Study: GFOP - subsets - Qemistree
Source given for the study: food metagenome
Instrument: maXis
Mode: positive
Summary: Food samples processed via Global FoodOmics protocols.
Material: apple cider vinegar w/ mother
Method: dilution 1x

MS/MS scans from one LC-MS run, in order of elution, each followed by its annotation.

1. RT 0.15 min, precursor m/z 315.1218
BIG PEAKS (25-100%) at m/z 149.059 [C9H9O2+] 105.033 [C7H5O+].
MID-SIZE PEAKS (5-25%) at m/z 149.012 150.063 131.001.
SMALL PEAKS (0-5%) at m/z 167.025 221.032 175.029 193.039.
-> Diethylene glycol dibenzoate, O=C(OCCOCCOC(=O)c1ccccc1)c1ccccc1 or a close isomer (C18H18O5, [M+H]+). (p = 0.94).
Structure candidates for C18H18O5 [M+H]+, most likely first: Diethylene glycol dibenzoate, O=C(OCCOCCOC(=O)c1ccccc1)c1ccccc1 (0.41) | other (0.59)

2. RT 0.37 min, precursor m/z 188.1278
BIG PEAKS (25-100%) at m/z 142.123 [C8H16NO+ (loss of CH2O2)] 124.111 [C8H14N+ (loss of CH2O2 + H2O)].
MID-SIZE PEAKS (5-25%) at m/z 140.046 143.127 100.076 [C5H10NO+ (loss of C4H8O2)] 109.085 82.064 84.081 [C5H10N+] 71.073.
SMALL PEAKS (0-5%) at m/z 114.055 [C5H8NO2+ (loss of C4H10O)] 142.086 [C7H12NO2+ (loss of C2H6O)] 170.117 [C9H16NO2+ (loss of H2O)] 140.107 [C8H14NO+ (loss of CH4O2)] 70.067 122.096 96.081 108.081 84.045 114.128 107.084.
-> Likely formula C9H17NO3 ([M+H]+, ion C9H18NO3+). Class: Carboxylic acids and derivatives. (p = 0.93).
Structure candidates for C9H17NO3 [M+H]+, most likely first: CC(=O)C(C)NC(C(=O)O)C(C)C (in silico) (0.15) | CCC(=O)CNC(C(=O)O)C(C)C (in silico) (0.05) | other (0.80)

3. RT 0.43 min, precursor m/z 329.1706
BIG PEAKS (25-100%) at m/z 154.122 [C9H16NO+] 283.165 [C14H23N2O4+ (loss of CH2O2)] 265.155 [C14H21N2O3+ (loss of CH2O2 + H2O)] 168.102 [C9H14NO2+].
MID-SIZE PEAKS (5-25%) at m/z 329.169 [C15H25N2O6+ precursor] 136.111 [C9H14N+] 142.049 [C6H8NO3+] 170.081 [C8H12NO3+] 284.167 114.055 [C5H8NO2+] 266.158 149.060 [C9H9O2+] 155.124 247.145 [C14H19N2O2+ (loss of CH6O4)].
SMALL PEAKS (0-5%) at m/z 84.079 169.106 140.071.
-> Likely formula C15H24N2O6 ([M+H]+, ion C15H25N2O6+). Class: Carboxylic acids and derivatives. (p = 0.92)

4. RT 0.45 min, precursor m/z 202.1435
BIG PEAKS (25-100%) at m/z 156.138 [C9H18NO+ (loss of CH2O2)].
MID-SIZE PEAKS (5-25%) at m/z 138.128 [C9H16N+ (loss of CH2O2 + H2O)] 85.089 157.141 70.066 84.081 100.075 114.091 [C6H12NO+ (loss of C4H8O2)].
SMALL PEAKS (0-5%) at m/z 128.143 96.081 [C6H10N+] 136.112 88.075 [C4H10NO+] 158.119.
-> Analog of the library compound (CC(C)CC(NCCCCCC(=O)O)C(=O)O); mass difference -44.0262, -C2H4O. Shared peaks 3, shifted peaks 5. Formula C10H19NO3, [M+H]+. The formula is firmer than the structure.

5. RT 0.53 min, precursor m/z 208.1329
BIG PEAKS (25-100%) at m/z 121.065 [C8H9O+ (loss of C4H9NO)].
MID-SIZE PEAKS (5-25%) at m/z 103.054 [C8H7+] 162.077 105.044 91.054 [C7H7+] 122.065 93.069 [C7H9+] 95.050 [C6H7O+] 77.040.
SMALL PEAKS (0-5%) at m/z 149.010 146.058.
-> The ion is C12H18NO2+. (p = 1.00)

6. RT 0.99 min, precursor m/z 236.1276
BIG PEAKS (25-100%) at m/z 119.072 [C8H9N+•] 190.121.
MID-SIZE PEAKS (5-25%) at m/z 120.078 172.111 [C12H14N+ (loss of CH2O2 + H2O)] 91.055 [C7H7+] 118.064 [C8H8N+] 103.054 [C8H7+].
SMALL PEAKS (0-5%) at m/z 191.123 130.062 157.089 105.073 164.985 162.126.
-> Likely formula C13H17NO3 ([M+H]+, ion C13H18NO3+). Class: Carboxylic acids and derivatives. (p = 0.95).
Structure candidates for C13H17NO3 [M+H]+, most likely first: CC(=O)C(C)NC(Cc1ccccc1)C(=O)O (in silico) (0.19) | other (0.81)

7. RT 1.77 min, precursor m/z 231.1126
BIG PEAKS (25-100%) at m/z 158.096 [C11H12N+ (loss of C2H3NO2)] 143.073 [C10H9N+•] 168.080 [C12H10N+ (loss of CH5NO2)].
MID-SIZE PEAKS (5-25%) at m/z 130.064 154.063 146.058 157.086 156.080 [C11H10N+ (loss of C2H5NO2)] 159.095 118.064 167.069 161.039 144.080 214.085 130.999 188.071 [C11H10NO2+ (loss of C2H5N)] 105.069 [C8H9+] 110.058.
-> The ion is C13H15N2O2+. This ion alone may not settle the call. (p = 0.92)

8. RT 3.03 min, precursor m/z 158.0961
BIG PEAKS (25-100%) at m/z 143.072 [C10H9N+•].
MID-SIZE PEAKS (5-25%) at m/z 144.075 158.096 [C11H12N+ precursor] 142.065 [C10H8N+ (loss of CH4)] 115.055 [C9H7+ (loss of C2H5N)] 93.021 128.049 [C9H6N+ (loss of C2H6)] 117.057.
-> The ion is C11H12N+. Possibly formed in the source. (p = 1.00)

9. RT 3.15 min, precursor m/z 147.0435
BIG PEAKS (25-100%) at m/z 91.054 [C7H7+ (loss of C2O2)] 119.049 [C8H7O+ (loss of CO)].
MID-SIZE PEAKS (5-25%) at m/z 105.038 92.059 147.043 [C9H7O2+ precursor] 65.039 [C5H5+ (loss of C4H2O2)] 77.037.
SMALL PEAKS (0-5%) at m/z 129.044 91.030.
-> The ion is C9H7O2+. (p = 1.00)

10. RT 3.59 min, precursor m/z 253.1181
BIG PEAKS (25-100%) at m/z 161.108 [C10H13N2+ (loss of C2H4O4)] 235.107 [C12H15N2O3+ (loss of H2O)] 147.091 [C9H11N2+] 207.113 [C11H15N2O2+ (loss of CH2O2)].
MID-SIZE PEAKS (5-25%) at m/z 162.112 217.099 189.101 [C11H13N2O+ (loss of CH2O2 + H2O)] 165.102 [C9H13N2O+ (loss of C3H4O3)] 236.110 148.093 208.115 175.086 [C10H11N2O+ (loss of C2H6O3)] 133.072 193.097 [C10H13N2O2+ (loss of C2H4O2)] 145.076 [C9H9N2+] 134.061 132.068.
SMALL PEAKS (0-5%) at m/z 237.024 138.052 219.015 149.013 131.000 164.059 92.050 166.105 179.080 237.113 146.080 147.059.
-> Likely formula C12H16N2O4 ([M+H]+, ion C12H17N2O4+). Class: Diazines. (p = 0.99).
Structure candidates for C12H16N2O4 [M+H]+, most likely first: 3-ethyl-2,5-pyrazinedipropanoic acid, CCc1nc(CCC(=O)O)cnc1CCC(=O)O (0.43) | Cc1nc(CCC(=O)O)c(C)nc1CCC(=O)O (0.11) | O=C(O)CCCc1cnc(CCCC(=O)O)cn1 (in silico) (0.03) | other (0.43)

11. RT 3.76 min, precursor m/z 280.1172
BIG PEAKS (25-100%) at m/z 234.112 [C13H16NO3+ (loss of CH2O2)] 216.102 [C13H14NO2+ (loss of CH2O2 + H2O)] 164.070 [C9H10NO2+].
MID-SIZE PEAKS (5-25%) at m/z 163.063 [C9H9NO2+•] 132.080 156.081 [C11H10N+] 235.114 150.055 [C8H8NO2+] 188.107 [C12H14NO+ (loss of C2H4O4)] 178.090 126.052 162.055 [C9H8NO2+] 158.059 [C10H8NO+] 165.076 198.087 174.090 192.065 [C10H10NO3+ (loss of C4H8O2)] 148.075 [C9H10NO+] 150.091 [C9H12NO+] 108.081 [C7H10N+] 146.095.
SMALL PEAKS (0-5%) at m/z 176.070 [C10H10NO2+] 196.096 [C10H14NO3+ (loss of C4H4O2)] 145.091 136.077 190.087 262.108 134.062 122.057 118.065 200.069 194.085 110.022 149.065.
-> Likely formula C14H17NO5 ([M+H]+, ion C14H18NO5+). (p = 0.83)

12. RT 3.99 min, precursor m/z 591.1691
BIG PEAKS (25-100%) at m/z 591.170 [C26H32NaO14+ precursor].
MID-SIZE PEAKS (5-25%) at m/z 317.083 304.069 [C17H13NaO4+•].
SMALL PEAKS (0-5%) at m/z 459.122 238.047 [C11H10O6+•] 365.136 [C20H22NaO5+] 318.086 297.069 107.049 [C7H7O+] 333.052 443.117 275.089 [C13H16NaO5+] 177.006 403.061 [C17H16NaO10+].
-> Likely formula C26H32O14 ([M+Na]+, ion C26H32NaO14+). Class: Flavonoids. (p = 0.93).
Structure candidates for C26H32O14 [M+Na]+, most likely first: O=C(CCc1ccc(O)cc1)c1c(O)cc(O)cc1OC1OC(COC2OCC(O)C(O)C2O)C(O)C(O)C1O (0.08) | Phloretin xylosyl-galactoside, O=C(CCc1ccc(O)cc1)c1c(O)cc(O)cc1OC1OC(CO)C(O)C(O)C1OC1OC(CO)C(O)C1O (0.04) | other (0.88)

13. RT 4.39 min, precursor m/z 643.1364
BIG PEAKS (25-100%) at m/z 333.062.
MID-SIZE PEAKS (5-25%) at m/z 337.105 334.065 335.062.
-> The ion is C24H28N8NaO8S2+. (p = 0.98)

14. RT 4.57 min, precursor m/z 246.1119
BIG PEAKS (25-100%) at m/z 121.064 [C8H9O+] 126.055 [C6H8NO2+].
MID-SIZE PEAKS (5-25%) at m/z 103.054 [C8H7+] 105.044 91.055 [C7H7+] 93.071 [C7H9+] 122.067.
SMALL PEAKS (0-5%) at m/z 95.049 [C6H7O+].
-> The ion is C14H16NO3+. (p = 1.00)

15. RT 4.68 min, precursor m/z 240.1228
BIG PEAKS (25-100%) at m/z 138.054 [C7H8NO2+] 152.070 [C8H10NO2+ (loss of C4H8O2)] 194.116 [C11H16NO2+ (loss of CH2O2)] 126.054.
MID-SIZE PEAKS (5-25%) at m/z 85.027 [C4H5O2+] 153.072 152.104 139.059 195.119 138.028 108.081 [C7H10N+] 134.059 [C8H8NO+].
SMALL PEAKS (0-5%) at m/z 124.079 149.010.
-> Likely formula C12H17NO4 ([M+H]+, ion C12H18NO4+). Class: Carboxylic acids and derivatives. (p = 0.91).
Structure candidates for C12H17NO4 [M+H]+, most likely first: Cc1c(O)c(=O)ccn1C(CC(C)C)C(=O)O (0.14) | Cc1cc(O)cc(=O)n1C(CC(C)C)C(=O)O (0.10) | CCC(C)C(C(=O)O)n1ccc(=O)c(O)c1C (0.04) | other (0.72)

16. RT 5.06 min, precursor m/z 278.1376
BIG PEAKS (25-100%) at m/z 190.086 [C11H12NO2+ (loss of C4H8O2)] 260.128 [C15H18NO3+ (loss of H2O)] 178.086 [C10H12NO2+] 232.133 [C14H18NO2+ (loss of CH2O2)].
MID-SIZE PEAKS (5-25%) at m/z 204.100 148.113 203.021 216.099 261.130 176.072 221.031 191.085 128.983 233.136 218.116 [C13H16NO2+ (loss of C2H4O2)] 112.079 149.012 177.041 168.067.
-> Likely formula C15H19NO4 ([M+H]+, ion C15H20NO4+). (p = 0.90)

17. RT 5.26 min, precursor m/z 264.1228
BIG PEAKS (25-100%) at m/z 150.056 [C8H8NO2+] 218.115 176.070 [C10H10NO2+ (loss of C4H8O2)] 162.054 [C9H8NO2+].
MID-SIZE PEAKS (5-25%) at m/z 180.066 [C9H10NO3+ (loss of C5H8O)] 149.011 219.120 177.074 131.001 151.059 163.062 140.033.
SMALL PEAKS (0-5%) at m/z 167.025 122.058 110.060 [C6H8NO+].
-> Likely formula C14H17NO4 ([M+H]+, ion C14H18NO4+). Class: Carboxylic acids and derivatives. (p = 0.95)

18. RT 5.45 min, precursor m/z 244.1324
BIG PEAKS (25-100%) at m/z 121.065 [C8H9O+].
MID-SIZE PEAKS (5-25%) at m/z 103.054 [C8H7+] 202.122 [C13H16NO+ (loss of C2H2O)] 93.070 [C7H9+] 105.045 91.054 [C7H7+] 122.067.
SMALL PEAKS (0-5%) at m/z 95.049 [C6H7O+] 203.128.
-> The ion is C15H18NO2+. (p = 0.97)
